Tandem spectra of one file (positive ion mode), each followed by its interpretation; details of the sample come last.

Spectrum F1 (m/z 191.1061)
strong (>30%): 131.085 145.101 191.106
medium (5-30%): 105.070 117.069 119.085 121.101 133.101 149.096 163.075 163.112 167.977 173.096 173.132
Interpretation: Likely formula C12H14O2 ([M+H]+, ion C12H15O2+). Confidence 0.73. Retention 624 s.
Annotated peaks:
  m/z 191.106 C12H15O2+ precursor
  m/z 173.096 C12H13O+ (loss of H2O)
  m/z 163.112 C11H15O+ (loss of CO)
  m/z 163.075 C10H11O2+ (loss of C2H4)
  m/z 149.096 C10H13O+ (loss of C2H2O)
  m/z 145.101 C11H13+ (loss of CH2O2)
  m/z 133.101 C10H13+ (loss of C2H2O2)
  m/z 131.085 C10H11+ (loss of C2H4O2)
  m/z 121.101 C9H13+ (loss of C3H2O2)
  m/z 119.085 C9H11+ (loss of C3H4O2)
  m/z 117.069 C9H9+ (loss of C3H6O2)
  m/z 105.070 C8H9+ (loss of C4H6O2)
Structure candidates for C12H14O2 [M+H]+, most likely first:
  Ligustilide, CCCC=C1OC(=O)C2=C1CCC=C2: 20%
  something else: 80%

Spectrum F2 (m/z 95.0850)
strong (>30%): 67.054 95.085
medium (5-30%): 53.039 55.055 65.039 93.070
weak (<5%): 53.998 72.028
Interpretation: The ion is C7H11+. May be an in-source fragment. Confidence 1.00. Retention 625 s.
Annotated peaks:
  m/z 95.085 C7H11+ precursor
  m/z 67.054 C5H7+ (loss of C2H4)
  m/z 65.039 C5H5+ (loss of C2H6)
  m/z 55.055 C4H7+ (loss of C3H4)
  m/z 53.039 C4H5+ (loss of C3H6)

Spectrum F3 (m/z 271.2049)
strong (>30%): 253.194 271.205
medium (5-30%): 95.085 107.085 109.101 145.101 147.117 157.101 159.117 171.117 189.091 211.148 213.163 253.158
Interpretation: The ion is C19H27O+. Confidence 1.00. Retention 620 s.
Annotated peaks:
  m/z 271.205 C19H27O+ precursor
  m/z 253.194 C19H25+ (loss of H2O)
  m/z 213.163 C16H21+ (loss of C3H6O)
  m/z 211.148 C16H19+ (loss of C3H8O)
  m/z 171.117 C13H15+
  m/z 159.117 C12H15+
  m/z 157.101 C12H13+
  m/z 147.117 C11H15+
  m/z 145.101 C11H13+
  m/z 109.101 C8H13+
  m/z 107.085 C8H11+
  m/z 95.085 C7H11+

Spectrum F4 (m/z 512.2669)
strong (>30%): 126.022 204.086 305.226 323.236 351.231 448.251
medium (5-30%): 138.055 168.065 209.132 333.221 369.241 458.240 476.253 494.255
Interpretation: The ion is C26H42NO7S+. Confidence 0.99. Retention 618 s.
Annotated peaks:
  m/z 494.255 C26H40NO6S+ (loss of H2O)
  m/z 448.251 C25H38NO4S+ (loss of CH2O2 + H2O)
  m/z 369.241 C24H33O3+
  m/z 351.231 C24H31O2+
  m/z 333.221 C24H29O+
  m/z 323.236 C23H31O+
  m/z 305.226 C23H29+
  m/z 209.132 C16H17+
  m/z 204.086 C8H14NO5+
  m/z 168.065 C8H10NO3+
  m/z 138.055 C7H8NO2+
  m/z 126.022 C2H8NO3S+

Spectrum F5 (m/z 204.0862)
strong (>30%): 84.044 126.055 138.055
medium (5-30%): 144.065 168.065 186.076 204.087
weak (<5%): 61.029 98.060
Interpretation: The ion is C8H14NO5+. Class: Organooxygen compounds. Confidence 1.00. Retention 627 s.
Annotated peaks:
  m/z 204.087 C8H14NO5+ precursor
  m/z 186.076 C8H12NO4+ (loss of H2O)
  m/z 168.065 C8H10NO3+ (loss of 2 H2O)
  m/z 144.065 C6H10NO3+ (loss of C2H4O2)
  m/z 138.055 C7H8NO2+ (loss of CH6O3)
  m/z 126.055 C6H8NO2+ (loss of C2H6O3)
  m/z 98.060 C5H8NO+
  m/z 84.044 C4H6NO+
  m/z 61.029 C2H5O2+

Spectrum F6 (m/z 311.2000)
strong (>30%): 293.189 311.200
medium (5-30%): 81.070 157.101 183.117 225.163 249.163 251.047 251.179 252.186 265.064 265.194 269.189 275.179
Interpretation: The ion is C21H27O2+. Confidence 1.00. Retention 626 s.
Annotated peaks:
  m/z 311.200 C21H27O2+ precursor
  m/z 293.189 C21H25O+ (loss of H2O)
  m/z 275.179 C21H23+ (loss of 2 H2O)
  m/z 269.189 C19H25O+ (loss of C2H2O)
  m/z 265.194 C20H25+ (loss of CH2O2)
  m/z 252.186 C19H24+•
  m/z 251.179 C19H23+ (loss of C2H4O2)
  m/z 249.163 C19H21+ (loss of C2H6O2)
  m/z 225.163 C17H21+ (loss of C4H6O2)
  m/z 183.117 C14H15+
  m/z 157.101 C12H13+
  m/z 81.070 C6H9+

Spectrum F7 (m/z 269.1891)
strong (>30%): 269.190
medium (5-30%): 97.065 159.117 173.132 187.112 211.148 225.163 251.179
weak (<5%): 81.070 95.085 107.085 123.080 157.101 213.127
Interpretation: The ion is C19H25O+. Class: Steroids and steroid derivatives. Confidence 1.00. Retention 621 s.
Annotated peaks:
  m/z 269.190 C19H25O+ precursor
  m/z 251.179 C19H23+ (loss of H2O)
  m/z 225.163 C17H21+ (loss of C2H4O)
  m/z 213.127 C15H17O+ (loss of C4H8)
  m/z 211.148 C16H19+ (loss of C3H6O)
  m/z 187.112 C13H15O+ (loss of C6H10)
  m/z 173.132 C13H17+ (loss of C6H8O)
  m/z 159.117 C12H15+
  m/z 157.101 C12H13+
  m/z 123.080 C8H11O+
  m/z 107.085 C8H11+
  m/z 97.065 C6H9O+
  m/z 95.085 C7H11+
  m/z 81.070 C6H9+

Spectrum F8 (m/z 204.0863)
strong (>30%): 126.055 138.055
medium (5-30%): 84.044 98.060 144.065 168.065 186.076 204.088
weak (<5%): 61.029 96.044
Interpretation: The ion is C8H14NO5+. May be an in-source fragment. Confidence 1.00. Retention 620 s.
Annotated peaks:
  m/z 204.088 C8H14NO5+ precursor
  m/z 186.076 C8H12NO4+ (loss of H2O)
  m/z 168.065 C8H10NO3+ (loss of 2 H2O)
  m/z 144.065 C6H10NO3+ (loss of C2H4O2)
  m/z 138.055 C7H8NO2+ (loss of CH6O3)
  m/z 126.055 C6H8NO2+ (loss of C2H6O3)
  m/z 98.060 C5H8NO+
  m/z 84.044 C4H6NO+
  m/z 61.029 C2H5O2+

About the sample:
Organism or sample type: Homo sapiens
Method: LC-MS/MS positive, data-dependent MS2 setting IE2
Material: meconium
Dataset: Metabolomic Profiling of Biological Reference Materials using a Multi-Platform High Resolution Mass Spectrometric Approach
